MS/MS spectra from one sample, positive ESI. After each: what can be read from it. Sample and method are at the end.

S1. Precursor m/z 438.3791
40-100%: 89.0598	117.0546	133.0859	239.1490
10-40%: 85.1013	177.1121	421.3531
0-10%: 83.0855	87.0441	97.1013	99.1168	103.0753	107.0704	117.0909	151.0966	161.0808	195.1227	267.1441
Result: Likely formula C23H48O6 ([M+NH4]+, ion C23H52NO6+). Likely class: Organooxygen compounds. Retention time: 658 s.
Peak formulas, by exact mass: 85.1013 C6H13+; 117.0546 C5H9O3+; 151.0966 C6H15O4+; 195.1227 C8H19O5+; 239.1490 C10H23O6+; 421.3531 C23H49O6+ loss of NH3
Possible structures for C23H48O6 [M+NH4]+ (probability): 2-[2-[2-[2-(2-tridecoxyethoxy)ethoxy]ethoxy]ethoxy]ethanol, CCCCCCCCCCCCCOCCOCCOCCOCCOCCO: 0.30; not listed: 0.70

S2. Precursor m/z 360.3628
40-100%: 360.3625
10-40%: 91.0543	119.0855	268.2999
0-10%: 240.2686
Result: [M]+ of C25H46N: Cetalkonium, CCCCCCCCCCCCCCCC[N+](C)(C)Cc1ccccc1, or an isomer much like it. Likely class: Benzene and substituted derivatives. Retention time: 783 s.
Peak formulas, by exact mass: 91.0543 C7H7+; 119.0855 C9H11+; 240.2686 C16H34N+; 268.2999 C18H38N+ loss of C7H8; 360.3625 C25H46N+ precursor
Possible structures for C25H46N [M]+ (probability): Cetalkonium, CCCCCCCCCCCCCCCC[N+](C)(C)Cc1ccccc1: 0.97; not listed: 0.03

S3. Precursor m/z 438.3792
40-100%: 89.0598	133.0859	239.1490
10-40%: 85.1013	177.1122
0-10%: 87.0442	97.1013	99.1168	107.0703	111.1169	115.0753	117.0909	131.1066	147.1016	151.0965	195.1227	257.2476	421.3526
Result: Likely formula C23H48O6 ([M+NH4]+, ion C23H52NO6+). Likely class: Organooxygen compounds. Retention time: 664 s.
Peak formulas, by exact mass: 85.1013 C6H13+; 151.0965 C6H15O4+; 239.1490 C10H23O6+; 421.3526 C23H49O6+ loss of NH3
Possible structures for C23H48O6 [M+NH4]+ (probability): 2-[2-[2-[2-(2-tridecoxyethoxy)ethoxy]ethoxy]ethoxy]ethanol, CCCCCCCCCCCCCOCCOCCOCCOCCOCCO: 0.30; not listed: 0.70

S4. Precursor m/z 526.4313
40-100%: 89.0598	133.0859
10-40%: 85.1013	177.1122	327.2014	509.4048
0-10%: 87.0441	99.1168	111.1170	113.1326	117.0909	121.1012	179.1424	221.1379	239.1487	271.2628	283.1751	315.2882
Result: Likely formula C27H56O8 ([M+NH4]+, ion C27H60NO8+). Likely class: Organooxygen compounds. Retention time: 657 s.
Peak formulas, by exact mass: 85.1013 C6H13+; 87.0441 C4H7O2+; 117.0909 C6H13O2+; 239.1487 C10H23O6+; 327.2014 C14H31O8+; 509.4048 C27H57O8+ loss of NH3
Possible structures for C27H56O8 [M+NH4]+ (probability): CCCCCCCCCCCCCOCCOCCOCCOCCOCCOCCOCCO: 0.19; CCCCCCCCCCCC(C)OCCOCCOCCOCCOCCOCCOCCO (in silico): 0.10; not listed: 0.71

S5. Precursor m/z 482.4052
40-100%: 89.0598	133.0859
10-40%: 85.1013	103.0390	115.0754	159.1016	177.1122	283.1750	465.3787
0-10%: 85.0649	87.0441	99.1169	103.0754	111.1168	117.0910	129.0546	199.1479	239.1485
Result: Likely formula C25H52O7 ([M+NH4]+, ion C25H56NO7+). Likely class: Organooxygen compounds. Retention time: 649 s.
Peak formulas, by exact mass: 85.0649 C5H9O+; 85.1013 C6H13+; 87.0441 C4H7O2+; 99.1169 C7H15+; 103.0390 C4H7O3+; 103.0754 C5H11O2+; 111.1168 C8H15+; 115.0754 C6H11O2+; 117.0910 C6H13O2+; 129.0546 C6H9O3+; 159.1016 C8H15O3+; 199.1479 C15H19+; 239.1485 C10H23O6+; 283.1750 C12H27O7+; 465.3787 C25H53O7+ loss of NH3
Possible structures for C25H52O7 [M+NH4]+ (probability): CCCCCCCCCCCCCOCCOCCOCCOCCOCCOCCO: 0.30; CC(C)CCCCCCCCCCOCCOCCOCCOCCOCCOCCO: 0.09; not listed: 0.61

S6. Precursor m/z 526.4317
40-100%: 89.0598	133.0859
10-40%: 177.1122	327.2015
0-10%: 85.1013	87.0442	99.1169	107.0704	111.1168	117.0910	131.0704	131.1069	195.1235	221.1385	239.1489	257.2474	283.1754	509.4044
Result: Likely formula C27H56O8 ([M+NH4]+, ion C27H60NO8+). Likely class: Organooxygen compounds. Retention time: 663 s.
Peak formulas, by exact mass: 85.1013 C6H13+; 327.2015 C14H31O8+
Possible structures for C27H56O8 [M+NH4]+ (probability): CCCCCCCCCCCCCOCCOCCOCCOCCOCCOCCOCCO: 0.19; CCCCCCCCCCCC(C)OCCOCCOCCOCCOCCOCCOCCO (in silico): 0.10; not listed: 0.71

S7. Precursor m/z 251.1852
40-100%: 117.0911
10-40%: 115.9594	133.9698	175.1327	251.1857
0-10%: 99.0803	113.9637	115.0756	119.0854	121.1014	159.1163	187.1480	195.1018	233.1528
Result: Likely formula C12H26O5 ([M+H]+, ion C12H27O5+). Likely class: Organooxygen compounds. Retention time: 796 s.
Peak formulas, by exact mass: 99.0803 C6H11O+; 115.0756 C6H11O2+; 117.0911 C6H13O2+; 119.0854 C9H11+; 121.1014 C9H13+; 175.1327 C9H19O3+ loss of C3H8O2; 251.1857 C12H27O5+ precursor
Possible structures for C12H26O5 [M+H]+ (probability): CC(O)COCC(C)OC(C)COCC(C)O: 0.29; Tetrapropylene glycol, CC(O)COC(C)COC(C)COC(C)CO: 0.18; CC(O)COC(C)COCC(C)OCC(C)O: 0.17; 1-[2-[2-(2-hydroxypropoxy)propoxy]propoxy]propan-2-ol, CC(O)COCC(C)OCC(C)OCC(C)O: 0.09; 3-[3-[3-(3-hydroxypropoxy)propoxy]propoxy]propan-1-ol, OCCCOCCCOCCCOCCCO: 0.09; not listed: 0.18

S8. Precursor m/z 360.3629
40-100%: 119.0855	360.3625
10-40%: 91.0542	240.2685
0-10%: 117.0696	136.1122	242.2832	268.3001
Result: Composition C25H46N+; not identified further. Likely class: Benzene and substituted derivatives. Retention time: 745 s.
Peak formulas, by exact mass: 91.0542 C7H7+; 119.0855 C9H11+; 240.2685 C16H34N+; 360.3625 C25H46N+ precursor

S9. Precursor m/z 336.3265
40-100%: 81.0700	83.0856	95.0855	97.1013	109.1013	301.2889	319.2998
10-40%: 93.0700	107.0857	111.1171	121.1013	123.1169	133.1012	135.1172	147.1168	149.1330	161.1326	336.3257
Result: Likely formula C22H41NO ([M+H]+, ion C22H42NO+). Retention time: 718 s.
Peak formulas, by exact mass: 81.0700 C6H9+; 83.0856 C6H11+; 93.0700 C7H9+; 95.0855 C7H11+; 97.1013 C7H13+; 107.0857 C8H11+; 109.1013 C8H13+; 111.1171 C8H15+; 121.1013 C9H13+; 123.1169 C9H15+; 133.1012 C10H13+; 135.1172 C10H15+; 147.1168 C11H15+; 149.1330 C11H17+; 161.1326 C12H17+; 301.2889 C22H37+ loss of H2O + NH3; 319.2998 C22H39O+ loss of NH3; 336.3257 C22H42NO+ precursor

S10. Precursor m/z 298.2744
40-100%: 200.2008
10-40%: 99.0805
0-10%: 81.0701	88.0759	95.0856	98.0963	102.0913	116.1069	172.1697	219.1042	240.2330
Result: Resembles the [M+H]+ spectrum of amylamine-C12:0 (CCCCCCCCCCCC(=O)NCCCCC, m/z 270.2791); the precursor differs by +CO. Ion C18H36NO2+, neutral C18H35NO2. The formula is firmer than the structure. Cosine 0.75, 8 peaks. Retention time: 647 s.
Peak formulas, by exact mass: 81.0701 C6H9+; 88.0759 C4H10NO+; 95.0856 C7H11+; 99.0805 C6H11O+; 102.0913 C5H12NO+; 116.1069 C6H14NO+; 172.1697 C10H22NO+; 200.2008 C12H26NO+ loss of C6H10O

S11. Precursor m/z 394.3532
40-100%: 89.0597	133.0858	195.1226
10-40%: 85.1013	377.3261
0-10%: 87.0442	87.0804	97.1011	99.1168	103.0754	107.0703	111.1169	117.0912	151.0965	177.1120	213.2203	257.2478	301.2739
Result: Likely formula C21H44O5 ([M+NH4]+, ion C21H48NO5+). Likely class: Organooxygen compounds. Retention time: 666 s.
Peak formulas, by exact mass: 85.1013 C6H13+; 107.0703 C4H11O3+; 151.0965 C6H15O4+; 195.1226 C8H19O5+; 377.3261 C21H45O5+ loss of NH3
Possible structures for C21H44O5 [M+NH4]+ (probability): 2-[2-[2-(2-tridecoxyethoxy)ethoxy]ethoxy]ethanol, CCCCCCCCCCCCCOCCOCCOCCOCCO: 0.13; 2-[2-[2-(2-tridecan-7-yloxyethoxy)ethoxy]ethoxy]ethanol, CCCCCCC(CCCCCC)OCCOCCOCCOCCO: 0.06; CCCCCCCCCCCC(C)OCCOCCOCCOCCO (in silico): 0.04; not listed: 0.77

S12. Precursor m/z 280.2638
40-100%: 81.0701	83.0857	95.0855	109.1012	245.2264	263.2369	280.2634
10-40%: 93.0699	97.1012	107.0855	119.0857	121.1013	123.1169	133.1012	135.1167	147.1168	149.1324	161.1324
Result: Composition C18H34NO+; not identified further. Likely class: Fatty Acyls. Retention time: 662 s.
Peak formulas, by exact mass: 81.0701 C6H9+; 83.0857 C6H11+; 93.0699 C7H9+; 95.0855 C7H11+; 97.1012 C7H13+; 107.0855 C8H11+; 109.1012 C8H13+; 119.0857 C9H11+; 121.1013 C9H13+; 123.1169 C9H15+; 133.1012 C10H13+; 135.1167 C10H15+; 147.1168 C11H15+; 149.1324 C11H17+; 245.2264 C18H29+ loss of H2O + NH3; 263.2369 C18H31O+ loss of NH3; 280.2634 C18H34NO+ precursor

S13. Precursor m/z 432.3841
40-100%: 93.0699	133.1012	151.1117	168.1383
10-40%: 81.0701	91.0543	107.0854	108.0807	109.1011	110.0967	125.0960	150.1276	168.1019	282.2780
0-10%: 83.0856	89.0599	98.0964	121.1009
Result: Likely formula C28H49NO2 ([M+H]+, ion C28H50NO2+). Retention time: 711 s.
Peak formulas, by exact mass: 81.0701 C6H9+; 83.0856 C6H11+; 91.0543 C7H7+; 93.0699 C7H9+; 98.0964 C6H12N+; 107.0854 C8H11+; 108.0807 C7H10N+; 109.1011 C8H13+; 110.0967 C7H12N+; 121.1009 C9H13+; 125.0960 C8H13O+; 133.1012 C10H13+; 150.1276 C10H16N+; 151.1117 C10H15O+; 168.1019 C9H14NO2+; 168.1383 C10H18NO+

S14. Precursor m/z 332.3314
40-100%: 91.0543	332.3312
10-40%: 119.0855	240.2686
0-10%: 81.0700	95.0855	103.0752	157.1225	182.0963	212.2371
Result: Composition C23H42N+; not identified further. Likely class: Benzene and substituted derivatives. Retention time: 645 s.
Peak formulas, by exact mass: 91.0543 C7H7+; 119.0855 C9H11+; 212.2371 C14H30N+; 240.2686 C16H34N+ loss of C7H8; 332.3312 C23H42N+ precursor

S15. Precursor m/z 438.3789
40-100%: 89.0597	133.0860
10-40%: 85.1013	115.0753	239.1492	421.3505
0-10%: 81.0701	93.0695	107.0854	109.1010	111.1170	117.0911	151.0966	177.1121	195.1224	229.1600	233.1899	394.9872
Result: Likely formula C23H48O6 ([M+NH4]+, ion C23H52NO6+). Likely class: Organooxygen compounds. Retention time: 670 s.
Peak formulas, by exact mass: 81.0701 C6H9+; 85.1013 C6H13+; 107.0854 C8H11+; 109.1010 C8H13+; 111.1170 C8H15+; 115.0753 C6H11O2+; 117.0911 C6H13O2+; 151.0966 C6H15O4+; 195.1224 C8H19O5+; 233.1899 C16H25O+; 239.1492 C10H23O6+
Possible structures for C23H48O6 [M+NH4]+ (probability): 2-[2-[2-[2-(2-tridecoxyethoxy)ethoxy]ethoxy]ethoxy]ethanol, CCCCCCCCCCCCCOCCOCCOCCOCCOCCO: 0.30; not listed: 0.70

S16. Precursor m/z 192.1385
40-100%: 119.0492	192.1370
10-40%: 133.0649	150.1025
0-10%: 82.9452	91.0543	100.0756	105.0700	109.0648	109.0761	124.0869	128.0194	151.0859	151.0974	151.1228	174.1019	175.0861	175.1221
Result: Composition C12H18NO+; not identified further. Likely class: Benzene and substituted derivatives. Retention time: 785 s.
Peak formulas, by exact mass: 100.0756 C5H10NO+ loss of C7H8; 105.0700 C8H9+ loss of C4H9NO; 119.0492 C8H7O+ loss of C4H11N; 133.0649 C9H9O+ loss of C3H9N; 192.1370 C12H18NO+ precursor

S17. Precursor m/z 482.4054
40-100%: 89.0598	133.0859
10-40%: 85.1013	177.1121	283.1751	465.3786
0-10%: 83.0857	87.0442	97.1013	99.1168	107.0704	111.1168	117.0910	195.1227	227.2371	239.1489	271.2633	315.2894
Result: Likely formula C25H52O7 ([M+NH4]+, ion C25H56NO7+). Likely class: Organooxygen compounds. Retention time: 668 s.
Peak formulas, by exact mass: 85.1013 C6H13+; 283.1751 C12H27O7+; 465.3786 C25H53O7+ loss of NH3
Possible structures for C25H52O7 [M+NH4]+ (probability): CCCCCCCCCCCCCOCCOCCOCCOCCOCCOCCO: 0.30; CC(C)CCCCCCCCCCOCCOCCOCCOCCOCCOCCO: 0.09; not listed: 0.61

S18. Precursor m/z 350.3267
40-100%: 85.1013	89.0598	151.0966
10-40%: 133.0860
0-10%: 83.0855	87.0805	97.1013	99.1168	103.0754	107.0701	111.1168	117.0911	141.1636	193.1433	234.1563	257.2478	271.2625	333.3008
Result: Likely formula C19H40O4 ([M+NH4]+, ion C19H44NO4+). Likely class: Organooxygen compounds. Retention time: 668 s.
Peak formulas, by exact mass: 85.1013 C6H13+; 107.0701 C4H11O3+; 117.0911 C6H13O2+; 151.0966 C6H15O4+; 333.3008 C19H41O4+ loss of NH3
Possible structures for C19H40O4 [M+NH4]+ (probability): 2-[2-(2-tridecoxyethoxy)ethoxy]ethanol, CCCCCCCCCCCCCOCCOCCOCCO: 0.46; 2-[2-[2-(11-methyldodecoxy)ethoxy]ethoxy]ethanol, CC(C)CCCCCCCCCCOCCOCCOCCO: 0.05; CCCCCCCCCCCCOCCCOCCOCCO (in silico): 0.03; not listed: 0.46

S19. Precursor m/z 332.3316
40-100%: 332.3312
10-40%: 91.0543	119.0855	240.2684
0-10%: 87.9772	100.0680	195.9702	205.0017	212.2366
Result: Composition C23H42N+; not identified further. Likely class: Benzene and substituted derivatives. Retention time: 742 s.
Peak formulas, by exact mass: 91.0543 C7H7+; 119.0855 C9H11+; 212.2366 C14H30N+; 240.2684 C16H34N+ loss of C7H8; 332.3312 C23H42N+ precursor

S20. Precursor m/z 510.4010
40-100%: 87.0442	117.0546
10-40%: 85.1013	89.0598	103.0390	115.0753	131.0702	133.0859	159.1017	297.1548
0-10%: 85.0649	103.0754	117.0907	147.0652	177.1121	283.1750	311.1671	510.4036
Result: Likely formula C26H52O8 ([M+NH4]+, ion C26H56NO8+). Retention time: 670 s.
Peak formulas, by exact mass: 85.0649 C5H9O+; 85.1013 C6H13+; 87.0442 C4H7O2+; 89.0598 C4H9O2+; 103.0390 C4H7O3+; 103.0754 C5H11O2+; 115.0753 C6H11O2+; 117.0546 C5H9O3+; 117.0907 C6H13O2+; 131.0702 C6H11O3+; 133.0859 C6H13O3+; 147.0652 C6H11O4+; 159.1017 C8H15O3+; 177.1121 C8H17O4+; 283.1750 C12H27O7+; 297.1548 C12H25O8+; 510.4036 C26H56NO8+ precursor
Possible structures for C26H52O8 [M+NH4]+ (probability): CCCCCCCCCCCCCOCCOCCOCCOCCOCCOCC(=O)OC: 0.16; CCCCCCCCCCCCOCCOCCOCCOCCOCCOCCC(=O)OC: 0.04; not listed: 0.80

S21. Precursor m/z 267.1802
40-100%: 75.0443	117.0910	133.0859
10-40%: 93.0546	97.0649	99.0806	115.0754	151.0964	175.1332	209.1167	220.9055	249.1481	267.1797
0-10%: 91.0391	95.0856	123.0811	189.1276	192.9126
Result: Likely formula C12H26O6 ([M+H]+, ion C12H27O6+). Likely class: Glycerolipids. Retention time: 798 s.
Peak formulas, by exact mass: 75.0443 C3H7O2+; 91.0391 C3H7O3+; 93.0546 C3H9O3+; 95.0856 C7H11+; 97.0649 C6H9O+; 99.0806 C6H11O+; 115.0754 C6H11O2+; 117.0910 C6H13O2+; 123.0811 C8H11O+; 133.0859 C6H13O3+; 151.0964 C6H15O4+; 175.1332 C9H19O3+ loss of C3H8O3; 267.1797 C12H27O6+ precursor
Possible structures for C12H26O6 [M+H]+ (probability): CC(CO)OCC(C)OCC(C)OCC(O)CO: 0.18; 3-[2-[2-(2-hydroxypropoxy)propoxy]propoxy]propane-1,2-diol, CC(O)COC(C)COC(C)COCC(O)CO: 0.16; not listed: 0.66

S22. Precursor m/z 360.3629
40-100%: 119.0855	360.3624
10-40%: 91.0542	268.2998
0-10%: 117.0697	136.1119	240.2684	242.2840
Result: Composition C25H46N+; not identified further. Likely class: Benzene and substituted derivatives. Retention time: 756 s.
Peak formulas, by exact mass: 91.0542 C7H7+; 119.0855 C9H11+; 240.2684 C16H34N+; 268.2998 C18H38N+ loss of C7H8; 360.3624 C25H46N+ precursor

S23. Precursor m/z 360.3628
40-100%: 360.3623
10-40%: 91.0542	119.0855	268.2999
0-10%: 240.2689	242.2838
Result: [M]+ of C25H46N: Cetalkonium, CCCCCCCCCCCCCCCC[N+](C)(C)Cc1ccccc1, or an isomer much like it. Likely class: Benzene and substituted derivatives. Retention time: 767 s.
Peak formulas, by exact mass: 91.0542 C7H7+; 119.0855 C9H11+; 240.2689 C16H34N+; 268.2999 C18H38N+ loss of C7H8; 360.3623 C25H46N+ precursor
Possible structures for C25H46N [M]+ (probability): Cetalkonium, CCCCCCCCCCCCCCCC[N+](C)(C)Cc1ccccc1: 0.96; not listed: 0.04

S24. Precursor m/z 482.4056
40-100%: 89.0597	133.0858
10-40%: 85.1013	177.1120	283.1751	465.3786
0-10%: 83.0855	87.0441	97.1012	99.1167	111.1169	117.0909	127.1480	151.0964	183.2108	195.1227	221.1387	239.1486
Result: Likely formula C25H52O7 ([M+NH4]+, ion C25H56NO7+). Likely class: Organooxygen compounds. Retention time: 661 s.
Peak formulas, by exact mass: 85.1013 C6H13+; 195.1227 C8H19O5+; 239.1486 C10H23O6+; 283.1751 C12H27O7+; 465.3786 C25H53O7+ loss of NH3
Possible structures for C25H52O7 [M+NH4]+ (probability): CCCCCCCCCCCCCOCCOCCOCCOCCOCCOCCO: 0.30; CC(C)CCCCCCCCCCOCCOCCOCCOCCOCCOCCO: 0.09; not listed: 0.61

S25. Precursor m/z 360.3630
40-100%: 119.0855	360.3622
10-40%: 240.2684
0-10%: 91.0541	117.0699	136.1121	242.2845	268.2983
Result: Composition C25H46N+; not identified further. Likely class: Benzene and substituted derivatives. Retention time: 702 s.
Peak formulas, by exact mass: 91.0541 C7H7+; 119.0855 C9H11+; 240.2684 C16H34N+; 360.3622 C25H46N+ precursor

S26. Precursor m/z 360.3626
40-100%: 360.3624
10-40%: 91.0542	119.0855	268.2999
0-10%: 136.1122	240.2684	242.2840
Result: [M]+ of C25H46N: Cetalkonium, CCCCCCCCCCCCCCCC[N+](C)(C)Cc1ccccc1, or an isomer much like it. Likely class: Benzene and substituted derivatives. Retention time: 762 s.
Peak formulas, by exact mass: 91.0542 C7H7+; 119.0855 C9H11+; 240.2684 C16H34N+; 268.2999 C18H38N+ loss of C7H8; 360.3624 C25H46N+ precursor
Possible structures for C25H46N [M]+ (probability): Cetalkonium, CCCCCCCCCCCCCCCC[N+](C)(C)Cc1ccccc1: 0.95; not listed: 0.05

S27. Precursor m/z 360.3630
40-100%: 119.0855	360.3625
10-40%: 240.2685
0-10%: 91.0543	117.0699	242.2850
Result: Composition C25H46N+; not identified further. Likely class: Benzene and substituted derivatives. Retention time: 685 s.
Peak formulas, by exact mass: 91.0543 C7H7+; 119.0855 C9H11+; 240.2685 C16H34N+; 360.3625 C25H46N+ precursor

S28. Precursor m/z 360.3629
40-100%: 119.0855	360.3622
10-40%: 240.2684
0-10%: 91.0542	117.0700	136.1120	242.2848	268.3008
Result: Composition C25H46N+; not identified further. Likely class: Benzene and substituted derivatives. Retention time: 740 s.
Peak formulas, by exact mass: 91.0542 C7H7+; 119.0855 C9H11+; 240.2684 C16H34N+; 360.3622 C25H46N+ precursor

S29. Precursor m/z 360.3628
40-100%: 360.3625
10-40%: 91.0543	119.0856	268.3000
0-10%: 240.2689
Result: [M]+ of C25H46N: Cetalkonium, CCCCCCCCCCCCCCCC[N+](C)(C)Cc1ccccc1, or an isomer much like it. Likely class: Benzene and substituted derivatives. Retention time: 777 s.
Peak formulas, by exact mass: 91.0543 C7H7+; 119.0856 C9H11+; 240.2689 C16H34N+; 268.3000 C18H38N+ loss of C7H8; 360.3625 C25H46N+ precursor
Possible structures for C25H46N [M]+ (probability): Cetalkonium, CCCCCCCCCCCCCCCC[N+](C)(C)Cc1ccccc1: 0.97; not listed: 0.03

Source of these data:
Source given for the study: environmental samples
Mass spectrometer: Q Exactive
Preparation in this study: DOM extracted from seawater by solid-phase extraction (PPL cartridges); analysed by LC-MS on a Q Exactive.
Setting: coral reef
Method: Q Exactive LC-MS
Extract: solid-phase extraction (PPL)
Material: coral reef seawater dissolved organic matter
Data set: DOM - Curacao Coral Reef
Repository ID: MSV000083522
